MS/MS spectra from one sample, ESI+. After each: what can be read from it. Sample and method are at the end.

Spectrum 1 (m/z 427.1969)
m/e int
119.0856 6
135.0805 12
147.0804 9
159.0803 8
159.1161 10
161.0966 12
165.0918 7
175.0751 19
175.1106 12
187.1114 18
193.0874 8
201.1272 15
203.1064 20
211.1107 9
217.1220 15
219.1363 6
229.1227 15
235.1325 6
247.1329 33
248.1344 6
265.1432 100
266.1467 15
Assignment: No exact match. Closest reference: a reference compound, CC(C=CC1(O)C2(C)COC1(C)CC(OC1OC(CO)C(O)C(O)C1O)C2)=CC(=O)O ([M+H]+ 445.2068), shifted by -18.0106 (-H2O). Ion formula C21H31O9+. Suggests water lost: an anhydro form, or an in-source dehydration ion of the same compound. The formula is firmer than the structure. Retention 1.6 min.
Fragment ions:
- 119.0856: C9H11+
- 135.0805: C9H11O+
- 147.0804: C10H11O+
- 159.0803: C11H11O+
- 159.1161: C12H15+
- 161.0966: C11H13O+
- 175.0751: C11H11O2+
- 187.1114: C13H15O+
- 201.1272: C14H17O+
- 217.1220: C14H17O2+
- 229.1227: C15H17O2+
- 247.1329: C15H19O3+
- 265.1432: C15H21O4+

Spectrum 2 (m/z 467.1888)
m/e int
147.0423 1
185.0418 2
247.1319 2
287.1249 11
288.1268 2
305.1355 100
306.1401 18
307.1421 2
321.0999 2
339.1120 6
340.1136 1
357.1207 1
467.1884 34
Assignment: C21H32NaO10+; most likely C21H32O10 as [M+Na]+. No structure assigned. (p = 0.98). Retention 1.6 min.
Fragment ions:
- 287.1249: C15H20NaO4+
- 305.1355: C15H22NaO5+
- 467.1884: C21H32NaO10+ (precursor)

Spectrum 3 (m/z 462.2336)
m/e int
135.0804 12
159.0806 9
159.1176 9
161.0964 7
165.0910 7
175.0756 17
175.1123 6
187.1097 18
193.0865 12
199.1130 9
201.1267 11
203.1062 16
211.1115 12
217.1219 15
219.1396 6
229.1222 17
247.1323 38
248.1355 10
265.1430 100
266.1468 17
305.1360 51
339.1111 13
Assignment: C21H36NO10+; most likely C21H32O10 as [M+NH4]+. No structure assigned. (p = 0.95). Retention 1.6 min.
Fragment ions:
- 135.0804: C9H11O+
- 159.0806: C11H11O+
- 159.1176: C12H15+
- 161.0964: C11H13O+
- 165.0910: C10H13O2+
- 175.0756: C11H11O2+
- 175.1123: C12H15O+
- 193.0865: C11H13O3+
- 201.1267: C14H17O+
- 203.1062: C13H15O2+
- 211.1115: C15H15O+
- 217.1219: C14H17O2+
- 229.1222: C15H17O2+
- 247.1323: C15H19O3+
- 265.1430: C15H21O4+
Ranked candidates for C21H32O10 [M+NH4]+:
- dihydrophaseic acid 4-O-glucoside, CC(C=CC1(O)C2(C)COC1(C)CC(OC1OC(CO)C(O)C(O)C1O)C2)=CC(=O)O 0.14
- other 0.86

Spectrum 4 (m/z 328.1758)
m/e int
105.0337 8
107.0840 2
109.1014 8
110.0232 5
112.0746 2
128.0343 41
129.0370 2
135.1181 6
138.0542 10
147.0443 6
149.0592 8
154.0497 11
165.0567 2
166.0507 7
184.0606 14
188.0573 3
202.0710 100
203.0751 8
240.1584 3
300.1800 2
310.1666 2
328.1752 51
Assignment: C16H26NO6+; most likely C16H25NO6 as [M+H]+. No structure assigned. (p = 0.79). Retention 2.0 min.
Fragment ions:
- 105.0337: C7H5O+
- 109.1014: C8H13+
- 110.0232: C5H4NO2+
- 128.0343: C5H6NO3+
- 138.0542: C7H8NO2+
- 147.0443: C9H7O2+
- 149.0592: C9H9O2+
- 154.0497: C7H8NO3+
- 166.0507: C8H8NO3+
- 184.0606: C8H10NO4+
- 202.0710: C8H12NO5+
- 328.1752: C16H26NO6+ (precursor)

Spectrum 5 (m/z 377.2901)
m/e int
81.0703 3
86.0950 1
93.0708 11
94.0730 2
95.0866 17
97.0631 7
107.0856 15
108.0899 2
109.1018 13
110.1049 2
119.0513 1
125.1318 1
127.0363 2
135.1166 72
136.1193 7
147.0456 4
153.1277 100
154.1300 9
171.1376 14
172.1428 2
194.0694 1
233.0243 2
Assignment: Ion formula C20H41O6+; adduct and structure open. (p = 1.00). Retention 2.1 min.
Fragment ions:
- 93.0708: C7H9+
- 95.0866: C7H11+
- 107.0856: C8H11+
- 109.1018: C8H13+
- 135.1166: C10H15+
- 153.1277: C10H17O+
- 171.1376: C10H19O2+
Ranked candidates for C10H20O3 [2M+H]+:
- p-Menthane-1,2,8-triol, CC(C)(O)C1CCC(C)(O)C(O)C1 0.17
- Mullilam diol, CC(C)C1(O)CCC(C)(O)C(O)C1 0.07
- 4-(2-hydroxypropan-2-yl)-1-methylcyclohexane-1,3-diol, CC1(O)CCC(C(C)(C)O)C(O)C1 0.03
- other 0.73

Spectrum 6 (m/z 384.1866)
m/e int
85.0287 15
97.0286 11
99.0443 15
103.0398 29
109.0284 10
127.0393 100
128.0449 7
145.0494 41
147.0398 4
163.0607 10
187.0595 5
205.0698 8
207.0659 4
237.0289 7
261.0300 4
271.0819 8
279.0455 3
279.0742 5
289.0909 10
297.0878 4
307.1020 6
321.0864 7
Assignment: C15H30NO10+; most likely C15H26O10 as [M+NH4]+. No structure assigned. (p = 0.96). Retention 2.1 min.
Fragment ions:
- 85.0287: C4H5O2+
- 97.0286: C5H5O2+
- 99.0443: C5H7O2+
- 103.0398: C4H7O3+
- 109.0284: C6H5O2+
- 127.0393: C6H7O3+
- 145.0494: C6H9O4+
- 163.0607: C6H11O5+
- 187.0595: C8H11O5+
- 207.0659: C11H11O4+
- 271.0819: C12H15O7+
- 289.0909: C12H17O8+
- 307.1020: C12H19O9+
Ranked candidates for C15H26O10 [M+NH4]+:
- CC(C)OC1OC(COC(=O)CC(C)(O)CC(=O)O)C(O)C(O)C1O 0.11
- CC(C)OC1OC(CO)C(OC(=O)CC(C)(O)CC(=O)O)C(O)C1O 0.11
- other 0.78

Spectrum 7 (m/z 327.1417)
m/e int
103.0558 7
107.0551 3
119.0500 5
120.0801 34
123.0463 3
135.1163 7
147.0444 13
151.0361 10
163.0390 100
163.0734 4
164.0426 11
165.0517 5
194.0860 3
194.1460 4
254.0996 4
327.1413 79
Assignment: Not annotated. Retention 2.5 min.

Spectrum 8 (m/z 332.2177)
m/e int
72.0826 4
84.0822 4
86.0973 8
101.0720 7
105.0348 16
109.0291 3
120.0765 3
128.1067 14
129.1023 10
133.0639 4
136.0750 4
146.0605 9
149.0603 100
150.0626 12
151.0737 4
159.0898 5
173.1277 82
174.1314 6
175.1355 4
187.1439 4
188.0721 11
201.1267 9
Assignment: C15H30N3O5+; most likely C15H29N3O5 as [M+H]+. No structure assigned. (p = 0.96). Retention 2.7 min.
Fragment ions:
- 86.0973: C5H12N+
- 128.1067: C7H14NO+
- 129.1023: C6H13N2O+
- 136.0750: C8H10NO+
- 146.0605: C9H8NO+
- 149.0603: C9H9O2+
- 173.1277: C8H17N2O2+
- 201.1267: C14H17O+
Ranked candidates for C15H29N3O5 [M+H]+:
- Thr-Val-Ile, CCC(C)C(NC(=O)C(NC(=O)C(N)C(C)O)C(C)C)C(=O)O 0.09
- Thr-Val-Leu, CC(C)CC(NC(=O)C(NC(=O)C(N)C(C)O)C(C)C)C(=O)O 0.04
- other 0.87

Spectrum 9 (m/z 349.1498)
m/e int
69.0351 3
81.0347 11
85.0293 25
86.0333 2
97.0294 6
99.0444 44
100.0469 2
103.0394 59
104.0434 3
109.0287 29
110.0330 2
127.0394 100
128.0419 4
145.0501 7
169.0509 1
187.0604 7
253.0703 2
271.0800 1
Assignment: Ion formula C15H25O9+; adduct and structure open. (p = 1.00). Retention 2.7 min.
Fragment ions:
- 85.0293: C4H5O2+
- 97.0294: C5H5O2+
- 99.0444: C5H7O2+
- 103.0394: C4H7O3+
- 109.0287: C6H5O2+
- 127.0394: C6H7O3+
- 145.0501: C6H9O4+
- 187.0604: C8H11O5+
Ranked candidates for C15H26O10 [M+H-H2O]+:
- CC(C)OC1OC(COC(=O)CC(C)(O)CC(=O)O)C(O)C(O)C1O 0.30
- CC(C)OC1OC(CO)C(OC(=O)CC(C)(O)CC(=O)O)C(O)C1O 0.07
- other 0.63

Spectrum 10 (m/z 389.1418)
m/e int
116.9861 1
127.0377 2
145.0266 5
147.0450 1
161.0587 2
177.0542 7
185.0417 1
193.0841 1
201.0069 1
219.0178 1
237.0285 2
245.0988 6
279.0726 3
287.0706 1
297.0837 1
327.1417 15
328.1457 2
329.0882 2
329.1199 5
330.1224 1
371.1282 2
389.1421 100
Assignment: C15H26NaO10+; most likely C15H26O10 as [M+Na]+. No structure assigned. (p = 0.95). Retention 2.7 min.
Fragment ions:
- 127.0377: C4H8NaO3+
- 147.0450: C9H7O2+
- 177.0542: C10H9O3+
- 185.0417: C6H10NaO5+
- 193.0841: C9H14NaO3+
- 245.0988: C9H18NaO6+
- 327.1417: C14H24NaO7+
- 329.1199: C13H22NaO8+
- 389.1421: C15H26NaO10+ (precursor)
Ranked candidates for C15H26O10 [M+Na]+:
- CC(C)OC1OC(COC(=O)CC(C)(O)CC(=O)O)C(O)C(O)C1O 0.21
- CC(C)OC1OC(CO)C(OC(=O)CC(C)(O)CC(=O)O)C(O)C1O 0.05
- other 0.74

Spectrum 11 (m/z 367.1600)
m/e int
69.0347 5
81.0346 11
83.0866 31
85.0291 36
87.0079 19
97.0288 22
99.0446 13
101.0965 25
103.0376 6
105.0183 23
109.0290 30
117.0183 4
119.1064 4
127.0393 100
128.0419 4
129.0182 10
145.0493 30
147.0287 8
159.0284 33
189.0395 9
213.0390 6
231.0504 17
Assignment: C15H27O10+; most likely C15H26O10 as [M+H]+. No structure assigned. Likely class: Fatty Acyls. (p = 0.99). Retention 2.8 min.
Fragment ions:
- 83.0866: C6H11+
- 85.0291: C4H5O2+
- 87.0079: C3H3O3+
- 97.0288: C5H5O2+
- 99.0446: C5H7O2+
- 101.0965: C6H13O+
- 105.0183: C3H5O4+
- 109.0290: C6H5O2+
- 117.0183: C4H5O4+
- 119.1064: C6H15O2+
- 127.0393: C6H7O3+
- 129.0182: C5H5O4+
- 145.0493: C6H9O4+
- 147.0287: C5H7O5+
- 159.0284: C6H7O5+
- 189.0395: C7H9O6+

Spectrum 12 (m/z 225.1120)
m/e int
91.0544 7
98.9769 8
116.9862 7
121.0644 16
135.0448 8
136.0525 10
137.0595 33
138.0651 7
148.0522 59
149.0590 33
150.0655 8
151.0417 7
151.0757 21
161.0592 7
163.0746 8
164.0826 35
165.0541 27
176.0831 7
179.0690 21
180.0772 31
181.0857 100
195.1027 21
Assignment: Ion formula C12H17O4+; adduct and structure open. (p = 1.00). Retention 2.8 min.
Fragment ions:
- 91.0544: C7H7+
- 121.0644: C8H9O+
- 135.0448: C8H7O2+
- 136.0525: C8H8O2+•
- 137.0595: C8H9O2+
- 148.0522: C9H8O2+•
- 149.0590: C9H9O2+
- 151.0757: C9H11O2+
- 161.0592: C10H9O2+
- 163.0746: C10H11O2+
- 164.0826: C10H12O2+•
- 165.0541: C9H9O3+
- 181.0857: C10H13O3+
- 195.1027: C11H15O3+

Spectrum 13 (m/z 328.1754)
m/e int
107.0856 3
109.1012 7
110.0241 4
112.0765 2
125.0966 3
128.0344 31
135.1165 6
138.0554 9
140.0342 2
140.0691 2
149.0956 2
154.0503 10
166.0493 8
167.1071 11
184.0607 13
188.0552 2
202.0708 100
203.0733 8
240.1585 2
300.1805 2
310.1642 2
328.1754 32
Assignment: C16H26NO6+; most likely C16H25NO6 as [M+H]+. No structure assigned. (p = 0.79). Retention 2.8 min.
Fragment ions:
- 109.1012: C8H13+
- 110.0241: C5H4NO2+
- 128.0344: C5H6NO3+
- 135.1165: C10H15+
- 138.0554: C7H8NO2+
- 154.0503: C7H8NO3+
- 166.0493: C8H8NO3+
- 167.1071: C10H15O2+
- 184.0607: C8H10NO4+
- 202.0708: C8H12NO5+
- 328.1754: C16H26NO6+ (precursor)

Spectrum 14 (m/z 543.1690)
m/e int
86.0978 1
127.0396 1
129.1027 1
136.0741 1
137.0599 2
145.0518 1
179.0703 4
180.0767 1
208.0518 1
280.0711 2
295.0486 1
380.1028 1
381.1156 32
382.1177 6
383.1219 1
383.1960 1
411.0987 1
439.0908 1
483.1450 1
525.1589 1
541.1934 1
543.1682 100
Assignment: C22H32NaO14+; most likely C22H32O14 as [M+Na]+. No structure assigned. (p = 0.99). Retention 3.0 min.
Fragment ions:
- 127.0396: C6H7O3+
- 137.0599: C8H9O2+
- 179.0703: C10H11O3+
- 381.1156: C16H22NaO9+
- 543.1682: C22H32NaO14+ (precursor)

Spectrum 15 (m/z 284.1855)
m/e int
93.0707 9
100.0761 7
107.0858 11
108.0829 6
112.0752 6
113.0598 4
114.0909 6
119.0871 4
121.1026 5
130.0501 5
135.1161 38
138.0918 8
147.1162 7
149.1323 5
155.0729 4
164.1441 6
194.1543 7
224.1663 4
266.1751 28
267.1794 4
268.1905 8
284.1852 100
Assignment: Ion formula C15H26NO4+; adduct and structure open. (p = 0.97). Retention 3.2 min.
Fragment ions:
- 93.0707: C7H9+
- 100.0761: C5H10NO+
- 107.0858: C8H11+
- 112.0752: C6H10NO+
- 113.0598: C6H9O2+
- 114.0909: C6H12NO+
- 130.0501: C5H8NO3+
- 135.1161: C10H15+
- 138.0918: C8H12NO+
- 147.1162: C11H15+
- 149.1323: C11H17+
- 164.1441: C11H18N+
- 194.1543: C12H20NO+
- 266.1751: C15H24NO3+
- 284.1852: C15H26NO4+ (precursor)

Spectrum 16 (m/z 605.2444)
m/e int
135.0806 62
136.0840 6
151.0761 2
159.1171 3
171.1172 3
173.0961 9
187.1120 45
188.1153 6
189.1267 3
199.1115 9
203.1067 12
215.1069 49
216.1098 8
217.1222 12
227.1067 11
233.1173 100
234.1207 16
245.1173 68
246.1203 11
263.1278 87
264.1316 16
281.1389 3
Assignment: Ion formula C27H41O15+; adduct and structure open. Likely class: Prenol lipids. (p = 1.00). Retention 3.3 min.
Fragment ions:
- 135.0806: C9H11O+
- 173.0961: C12H13O+
- 187.1120: C13H15O+
- 199.1115: C14H15O+
- 203.1067: C13H15O2+
- 215.1069: C14H15O2+
- 217.1222: C14H17O2+
- 227.1067: C15H15O2+
- 233.1173: C14H17O3+
- 245.1173: C15H17O3+
- 263.1278: C15H19O4+

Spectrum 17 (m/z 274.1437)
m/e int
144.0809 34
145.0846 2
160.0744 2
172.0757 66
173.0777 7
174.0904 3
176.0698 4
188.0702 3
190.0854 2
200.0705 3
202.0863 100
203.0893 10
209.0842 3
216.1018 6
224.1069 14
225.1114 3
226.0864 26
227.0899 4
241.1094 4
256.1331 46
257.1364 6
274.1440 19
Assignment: C16H20NO3+; most likely C16H19NO3 as [M+H]+. No structure assigned. (p = 0.93). Retention 3.3 min.
Fragment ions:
- 144.0809: C10H10N+
- 172.0757: C11H10NO+
- 202.0863: C12H12NO2+
- 216.1018: C13H14NO2+
- 224.1069: C15H14NO+
- 226.0864: C14H12NO2+
- 256.1331: C16H18NO2+
- 274.1440: C16H20NO3+ (precursor)
Ranked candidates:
- COc1c(CC2OC2(C)C)c(=O)n(C)c2ccccc12 as [M+H]+ 0.14
- Edulinine, COc1c(CC(O)C(C)(C)O)c(=O)n(C)c2ccccc12 as [M+H-H2O]+ 0.11
- Orijanone, COc1c(CC(=O)C(C)C)c(=O)n(C)c2ccccc12 as [M+H]+ 0.11
- COc1c2c(nc3c(C)cccc13)OC(C(C)(C)O)C2 as [M+H]+ (in silico) 0.06
- other 0.58

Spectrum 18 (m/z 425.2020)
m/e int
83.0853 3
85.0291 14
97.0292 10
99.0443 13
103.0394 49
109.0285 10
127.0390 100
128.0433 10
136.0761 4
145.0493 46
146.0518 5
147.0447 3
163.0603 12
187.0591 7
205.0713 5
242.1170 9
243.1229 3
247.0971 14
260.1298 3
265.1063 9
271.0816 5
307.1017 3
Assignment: C18H33O11+; most likely C18H32O11 as [M+H]+. No structure assigned. (p = 0.92). Retention 3.3 min.
Fragment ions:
- 85.0291: C4H5O2+
- 97.0292: C5H5O2+
- 99.0443: C5H7O2+
- 103.0394: C4H7O3+
- 109.0285: C6H5O2+
- 127.0390: C6H7O3+
- 145.0493: C6H9O4+
- 163.0603: C6H11O5+
- 205.0713: C8H13O6+

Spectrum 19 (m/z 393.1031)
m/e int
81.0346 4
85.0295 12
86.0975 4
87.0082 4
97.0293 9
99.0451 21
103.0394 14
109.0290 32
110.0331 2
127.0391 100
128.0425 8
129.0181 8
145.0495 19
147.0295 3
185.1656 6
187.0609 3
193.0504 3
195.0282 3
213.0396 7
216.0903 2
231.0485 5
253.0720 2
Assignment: Ion formula C15H21O12+; adduct and structure open. (p = 0.98). Retention 3.3 min.
Fragment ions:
- 85.0295: C4H5O2+
- 87.0082: C3H3O3+
- 97.0293: C5H5O2+
- 99.0451: C5H7O2+
- 103.0394: C4H7O3+
- 109.0290: C6H5O2+
- 127.0391: C6H7O3+
- 129.0181: C5H5O4+
- 145.0495: C6H9O4+
- 213.0396: C9H9O6+

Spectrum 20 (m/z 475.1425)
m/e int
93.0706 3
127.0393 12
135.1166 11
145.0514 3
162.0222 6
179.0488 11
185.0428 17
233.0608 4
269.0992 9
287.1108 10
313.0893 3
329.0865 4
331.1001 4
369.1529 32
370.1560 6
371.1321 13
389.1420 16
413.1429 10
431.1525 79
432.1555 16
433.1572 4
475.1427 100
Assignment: C18H28NaO13+; most likely C18H28O13 as [M+Na]+. No structure assigned. (p = 0.96). Retention 3.3 min.
Fragment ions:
- 93.0706: C7H9+
- 127.0393: C6H7O3+
- 135.1166: C10H15+
- 179.0488: C13H7O+
- 185.0428: C6H10NaO5+
- 233.0608: C16H9O2+
- 269.0992: C11H18NaO6+
- 287.1108: C11H20NaO7+
- 313.0893: C12H18NaO8+
- 329.0865: C14H17O9+
- 331.1001: C12H20NaO9+
- 369.1529: C16H26NaO8+
- 371.1321: C15H24NaO9+
- 389.1420: C15H26NaO10+
- 413.1429: C17H26NaO10+
- 431.1525: C17H28NaO11+
- 475.1427: C18H28NaO13+ (precursor)

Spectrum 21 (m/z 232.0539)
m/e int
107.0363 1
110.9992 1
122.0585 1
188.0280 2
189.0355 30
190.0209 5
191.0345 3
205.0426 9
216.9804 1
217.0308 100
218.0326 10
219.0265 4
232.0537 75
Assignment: C11H10N3OS+; most likely C11H9N3OS as [M+H]+. No structure assigned. (p = 0.97). Retention 3.3 min.
Fragment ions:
- 189.0355: C9H7N3S+•
- 205.0426: C10H9N2OS+
- 217.0308: C10H7N3OS+•
- 232.0537: C11H10N3OS+ (precursor)
Ranked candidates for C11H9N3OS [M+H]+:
- COc1cccc2nc(-c3cscn3)[nH]c12 (in silico) 0.12
- other 0.88

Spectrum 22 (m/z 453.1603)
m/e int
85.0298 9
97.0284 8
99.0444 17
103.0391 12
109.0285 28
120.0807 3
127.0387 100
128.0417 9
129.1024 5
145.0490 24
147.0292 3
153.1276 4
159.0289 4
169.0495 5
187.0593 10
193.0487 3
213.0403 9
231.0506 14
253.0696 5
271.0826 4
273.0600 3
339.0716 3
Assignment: C18H29O13+; most likely C18H28O13 as [M+H]+. No structure assigned. (p = 0.93). Retention 3.3 min.
Fragment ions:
- 97.0284: C5H5O2+
- 99.0444: C5H7O2+
- 103.0391: C4H7O3+
- 109.0285: C6H5O2+
- 127.0387: C6H7O3+
- 145.0490: C6H9O4+
- 169.0495: C8H9O4+
- 187.0593: C8H11O5+
- 213.0403: C9H9O6+
- 231.0506: C9H11O7+
- 271.0826: C12H15O7+

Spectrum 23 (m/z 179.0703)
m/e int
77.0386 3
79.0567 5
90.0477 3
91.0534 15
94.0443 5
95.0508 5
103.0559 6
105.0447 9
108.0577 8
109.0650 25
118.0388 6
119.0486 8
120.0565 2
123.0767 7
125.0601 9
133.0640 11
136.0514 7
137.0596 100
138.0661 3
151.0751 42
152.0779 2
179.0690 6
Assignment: Ion formula C10H11O3+; adduct and structure open. (p = 1.00). Retention 3.4 min.
Fragment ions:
- 91.0534: C7H7+
- 109.0650: C7H9O+
- 119.0486: C8H7O+
- 125.0601: C7H9O2+
- 133.0640: C9H9O+
- 137.0596: C8H9O2+
- 151.0751: C9H11O2+
- 179.0690: C10H11O3+ (precursor)

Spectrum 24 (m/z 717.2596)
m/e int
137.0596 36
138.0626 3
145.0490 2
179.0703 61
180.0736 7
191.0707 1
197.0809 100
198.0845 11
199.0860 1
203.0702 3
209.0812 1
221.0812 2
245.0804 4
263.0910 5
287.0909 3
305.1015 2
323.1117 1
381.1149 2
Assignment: Ion formula C32H45O18+; adduct and structure open. (p = 0.99). Retention 3.4 min.
Fragment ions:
- 137.0596: C8H9O2+
- 179.0703: C10H11O3+
- 197.0809: C10H13O4+
- 245.0804: C14H13O4+
- 263.0910: C14H15O5+
Ranked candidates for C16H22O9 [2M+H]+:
- COc1ccc(CCC(=O)O)c(OC2OC(CO)C(O)C(O)C2O)c1 0.30
- COc1c(CCC(=O)O)cccc1OC1OC(CO)C(O)C(O)C1O 0.05
- other 0.65

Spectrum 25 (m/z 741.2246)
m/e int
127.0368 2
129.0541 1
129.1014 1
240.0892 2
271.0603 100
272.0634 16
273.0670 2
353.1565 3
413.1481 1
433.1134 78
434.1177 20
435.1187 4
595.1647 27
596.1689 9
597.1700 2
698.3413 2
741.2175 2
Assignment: Ion formula C33H41O19+; adduct and structure open. (p = 1.00). Retention 3.5 min.
Fragment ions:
- 271.0603: C15H11O5+
- 433.1134: C21H21O10+
- 595.1647: C27H31O15+
- 741.2175: C33H41O19+ (precursor)
Ranked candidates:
- Pelargonidin 3-robinobioside-5-glucoside, CC1OC(OCC2OC(Oc3cc4c(OC5OC(CO)C(O)C(O)C5O)cc(O)cc4[o+]c3-c3ccc(O)cc3)C(O)C(O)C2O)C(O)C(O)C1O as [M]+ 0.15
- CC1OC(OC2C(Oc3cc(O)c4c(=O)cc(-c5ccc(OC6OC(CO)C(O)C(O)C6O)cc5)oc4c3)OC(CO)C(O)C2O)C(O)C(O)C1O as [M+H]+ 0.06
- CC1OC(OCC2OC(Oc3cc4c(O)cc(OC5OC(CO)C(O)C(O)C5O)cc4[o+]c3-c3ccc(O)cc3)C(O)C(O)C2O)C(O)C(O)C1O as [M]+ 0.03
- other 0.76

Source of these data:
Source given for the study: food metagenome
Mass spectrometer: maXis
Study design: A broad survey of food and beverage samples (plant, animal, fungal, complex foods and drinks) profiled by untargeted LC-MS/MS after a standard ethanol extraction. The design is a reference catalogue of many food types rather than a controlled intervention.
Run details: extract: ethanol-water (19:1); setting: solid material, frozen; food category: food_source_plant; method: C18 reverse phase UHPLC, ESI positive, Bruker maXis impact HD; material: Lemon_peel
Dataset: GFOP - Food - Beverage - Data set 1
MassIVE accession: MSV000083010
